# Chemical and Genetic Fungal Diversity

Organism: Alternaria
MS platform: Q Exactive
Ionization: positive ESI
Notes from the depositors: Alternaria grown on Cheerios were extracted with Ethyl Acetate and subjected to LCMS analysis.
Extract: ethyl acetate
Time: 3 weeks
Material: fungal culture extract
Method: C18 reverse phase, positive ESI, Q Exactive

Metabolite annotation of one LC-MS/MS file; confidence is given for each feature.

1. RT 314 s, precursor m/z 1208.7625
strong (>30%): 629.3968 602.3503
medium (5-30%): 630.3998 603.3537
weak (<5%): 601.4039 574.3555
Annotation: Unknown.

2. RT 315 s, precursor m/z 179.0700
strong (>30%): 179.0700 [C10H11O3+ precursor] 161.0594 [C10H9O2+ (loss of H2O)] 133.0646 [C9H9O+ (loss of CH2O2)] 105.0697 [C8H9+ (loss of C2H2O3)] 95.0490 [C6H7O+ (loss of C4H4O2)]
medium (5-30%): 151.0752 [C9H11O2+ (loss of CO)] 137.0595 [C8H9O2+ (loss of C2H2O)] 135.0439 [C8H7O2+ (loss of C2H4O)] 119.0490 [C8H7O+ (loss of C2H4O2)] 111.0439 [C6H7O2+ (loss of C4H4O)] 91.0541 [C7H7+ (loss of C3H4O3)] 83.0126 [C4H3O2+ (loss of C6H8O)] 79.0541 [C6H7+] 57.0337 [C3H5O+]
Annotation: Ion C10H11O3+, likely [M+H]+ of C10H10O3; structure open. Confidence 0.86.

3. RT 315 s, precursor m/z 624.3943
strong (>30%): 624.3959 [C31H54N5O8+ precursor] 580.3680 [C29H50N5O7+ (loss of C2H4O)] 497.2961 [C24H41N4O7+] 469.3009 [C23H41N4O6+] 453.3088 [C28H41N2O3+] 271.1648 [C13H23N2O4+] 210.1121 [C11H16NO3+] 194.1173 [C11H16NO2+] 175.1075 [C7H15N2O3+] 157.0969 [C7H13N2O2+] 114.0548 [C5H8NO2+] 100.1119 [C6H14N+] 58.0653 [C3H8N+]
medium (5-30%): 356.2172 [C17H30N3O5+]
Annotation: Ion C31H54N5O8+, likely [M+H]+ of C31H53N5O8; structure open. Likely class: Peptidomimetics. Confidence 0.99.

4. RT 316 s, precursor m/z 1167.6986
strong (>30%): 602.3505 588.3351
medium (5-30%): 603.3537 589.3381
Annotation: Not annotated.

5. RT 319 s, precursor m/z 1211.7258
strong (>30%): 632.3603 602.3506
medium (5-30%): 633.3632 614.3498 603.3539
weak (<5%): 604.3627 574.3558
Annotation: No annotation.

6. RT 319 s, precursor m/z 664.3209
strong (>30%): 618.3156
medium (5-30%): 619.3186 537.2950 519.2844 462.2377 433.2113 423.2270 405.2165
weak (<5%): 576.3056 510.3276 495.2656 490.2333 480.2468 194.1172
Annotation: No annotation.

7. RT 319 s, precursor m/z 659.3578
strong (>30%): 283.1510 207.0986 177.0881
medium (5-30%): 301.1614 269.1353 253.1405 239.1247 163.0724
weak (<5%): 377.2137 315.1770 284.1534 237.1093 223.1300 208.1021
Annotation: No confident match or formula.

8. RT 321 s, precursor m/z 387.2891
strong (>30%): 387.2892 [C25H39O3+ precursor] 369.2788 [C25H37O2+ (loss of H2O)] 295.2413 [C22H31+ (loss of C3H8O3)] 163.1478 [C12H19+] 159.1166 [C12H15+] 149.1322 [C11H17+] 135.1166 [C10H15+] 133.1010 [C10H13+] 123.1166 [C9H15+] 121.1010 [C9H13+] 109.1011 [C8H13+] 107.0854 [C8H11+] 95.0854 [C7H11+] 81.0698 [C6H9+]
Annotation: Ion formula C25H39O3+; adduct and structure open. Likely class: Prenol lipids. Confidence 1.00.

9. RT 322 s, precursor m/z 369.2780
strong (>30%): 369.2782 [C25H37O2+ precursor] 295.2413 [C22H31+ (loss of C3H6O2)]
medium (5-30%): 163.1478 [C12H19+] 159.1165 [C12H15+] 149.1322 [C11H17+] 147.1166 [C11H15+] 135.1167 [C10H15+] 133.1010 [C10H13+] 121.1010 [C9H13+] 119.0853 [C9H11+] 109.1010 [C8H13+] 107.0854 [C8H11+] 95.0854 [C7H11+] 81.0698 [C6H9+]
Annotation: Ion formula C25H37O2+; adduct and structure open. Confidence 0.98.

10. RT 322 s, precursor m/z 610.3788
strong (>30%): 610.3790 [C30H52N5O8+ precursor] 582.3851 [C29H52N5O7+ (loss of CO)] 465.2699 [C23H37N4O6+] 455.2854 [C22H39N4O6+] 194.1174 [C11H16NO2+] 100.1120 [C6H14N+]
medium (5-30%): 592.3696 [C30H50N5O7+ (loss of H2O)] 483.2802 [C23H39N4O7+] 368.2541 [C19H34N3O4+] 352.1860 [C17H26N3O5+] 255.1336 [C12H19N2O4+] 212.1279 [C11H18NO3+] 141.0657 [C6H9N2O2+] 70.0651 [C4H8N+]
Annotation: Ion C30H52N5O8+, likely [M+H]+ of C30H51N5O8; structure open. Likely class: Peptidomimetics. Confidence 0.95.

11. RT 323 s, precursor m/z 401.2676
strong (>30%): 245.1533 [C16H21O2+] 187.1116 [C13H15O+]
medium (5-30%): 401.2677 [C25H37O4+ precursor] 383.2573 [C25H35O3+ (loss of H2O)] 365.2463 [C25H33O2+ (loss of 2 H2O)] 297.1846 [C20H25O2+] 188.1149 149.1324 [C11H17+] 137.0960 [C9H13O+] 121.1010 [C9H13+] 119.0855 [C9H11+] 107.0854 [C8H11+] 93.0698 [C7H9+] 81.0698 [C6H9+]
Annotation: Ion formula C25H37O4+; adduct and structure open. Confidence 1.00.

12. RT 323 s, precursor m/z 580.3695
strong (>30%): 580.3694 [C29H50N5O7+ precursor] 552.3754 467.2853 [C23H39N4O6+] 439.2906 [C22H39N4O5+] 194.1174 [C11H16NO2+]
medium (5-30%): 368.2538 [C19H34N3O4+] 326.2071 257.1492 212.1279 [C11H18NO3+] 143.0814 114.0548 [C5H8NO2+] 86.0963 [C5H12N+] 70.0651 [C4H8N+] 58.0653 [C3H8N+]
Annotation: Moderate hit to destruxin B2, CC(C)CC1OC(=O)CCNC(=O)C(C)N(C)C(=O)C(C(C)C)N(C)C(=O)C(C(C)C)NC(=O)C2CCCN2C1=O; C29H49N5O7 as [M+H]+. The formula is firmer than the structure. (Organic acids and derivatives / Peptidomimetics)

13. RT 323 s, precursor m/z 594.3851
strong (>30%): 594.3850 [C30H52N5O7+ precursor] 566.3900 [C29H52N5O6+ (loss of CO)] 481.2999 [C24H41N4O6+] 453.3063 [C23H41N4O5+] 194.1173 [C11H16NO2+] 157.0969 [C7H13N2O2+]
medium (5-30%): 368.2546 [C19H34N3O4+] 340.2223 [C17H30N3O4+] 271.1648 [C13H23N2O4+] 212.1278 [C11H18NO3+] 175.1075 [C7H15N2O3+] 166.1223 [C10H16NO+] 114.0548 [C5H8NO2+] 58.0653 [C3H8N+]
Annotation: Ion formula C30H52N5O7+; adduct and structure open. Likely class: Peptidomimetics. Confidence 1.00.

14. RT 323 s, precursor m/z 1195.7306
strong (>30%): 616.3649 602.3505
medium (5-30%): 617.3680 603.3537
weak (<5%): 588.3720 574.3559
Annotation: No confident match or formula.

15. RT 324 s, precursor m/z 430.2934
strong (>30%): 412.2841 [C26H38NO3+ (loss of H2O)] 214.1071 [C10H16NO4+] 170.1172 [C9H16NO2+ from *c1c(O)c(C(C)CC)n(C)c1O]
medium (5-30%): 430.2946 [C26H40NO4+ precursor] 413.2870 394.2735 [C26H36NO2+ (loss of 2 H2O)] 358.2370 [C22H32NO3+ from *C1C=CC2CC(C)CC(C)C2C1C(=O)c1c(O)c(C(C)CC)n(C)c1O] 340.2264 [C22H30NO2+ (loss of C4H10O2)] 316.2266 [C20H30NO2+] 215.1105 196.1329 [C11H18NO2+] 196.0964 [C10H14NO3+ from *C(=O)c1c(O)c(C(C)CC)n(C)c1O] 182.1174 [C10H16NO2+] 161.1322 [C12H17+]
Annotation: C26H39NO4, [M+H]+, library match (level 2). SMILES Oc1c(C(=O)C2C3C(C)CC(C)CC3C=CC2C2(C)OC2C)c(O)n(C)c1C(C)CC A positional isomer or stereoisomer could give the same spectrum.

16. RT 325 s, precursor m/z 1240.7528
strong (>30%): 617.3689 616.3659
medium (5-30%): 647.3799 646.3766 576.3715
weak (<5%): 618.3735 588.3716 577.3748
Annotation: Unknown.

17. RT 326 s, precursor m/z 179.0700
strong (>30%): 179.0700 [C10H11O3+ precursor] 161.0595 [C10H9O2+ (loss of H2O)] 133.0646 [C9H9O+ (loss of CH2O2)] 105.0698 [C8H9+ (loss of C2H2O3)] 95.0490 [C6H7O+ (loss of C4H4O2)]
medium (5-30%): 151.0751 [C9H11O2+ (loss of CO)] 137.0596 [C8H9O2+ (loss of C2H2O)] 135.0439 [C8H7O2+ (loss of C2H4O)] 120.0443 119.0490 [C8H7O+ (loss of C2H4O2)] 111.0439 [C6H7O2+ (loss of C4H4O)] 91.0541 [C7H7+ (loss of C3H4O3)] 79.0541 [C6H7+] 57.0337 [C3H5O+]
Annotation: Ion C10H11O3+, likely [M+H]+ of C10H10O3; structure open. Confidence 0.86.

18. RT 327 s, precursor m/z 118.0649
strong (>30%): 118.0650 [C8H8N+ precursor] 91.0541 [C7H7+ (loss of HCN)]
medium (5-30%): 105.0447 95.0490 72.0807 53.0389 [C4H5+ (loss of C4H3N)]
weak (<5%): 115.0540 69.9925 65.0386
Annotation: Ion formula C8H8N+; adduct and structure open. Confidence 1.00.

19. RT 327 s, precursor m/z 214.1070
strong (>30%): 172.0965 [C8H14NO3+ (loss of C2H2O)]
medium (5-30%): 214.1070 [C10H16NO4+ precursor] 102.0007 86.0963 [C5H12N+] 85.0647 [C5H9O+] 71.0855 [C5H11+] 57.0701 [C4H9+]
weak (<5%): 196.0965 173.0999 154.0860 139.0727 95.0855 88.0757 81.0698
Annotation: Ion formula C10H16NO4+; adduct and structure open. Confidence 1.00.

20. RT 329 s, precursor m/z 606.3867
strong (>30%): 451.2905 [C23H39N4O5+] 338.2067 [C17H28N3O4+] 316.6694 269.1491 [C13H21N2O4+] 155.0812 [C7H11N2O2+]
medium (5-30%): 479.2852 [C24H39N4O6+] 366.2014 [C18H28N3O5+] 317.1710 [C14H25N2O6+] 309.1816 [C16H25N2O4+] 308.6807 194.1173 [C11H16NO2+] 166.1223 [C10H16NO+] 100.1119 [C6H14N+] 58.0653 [C3H8N+]
Annotation: Ion C31H52N5O7+, likely [M+H]+ of C31H51N5O7; structure open. Likely class: Peptidomimetics. Confidence 0.99.
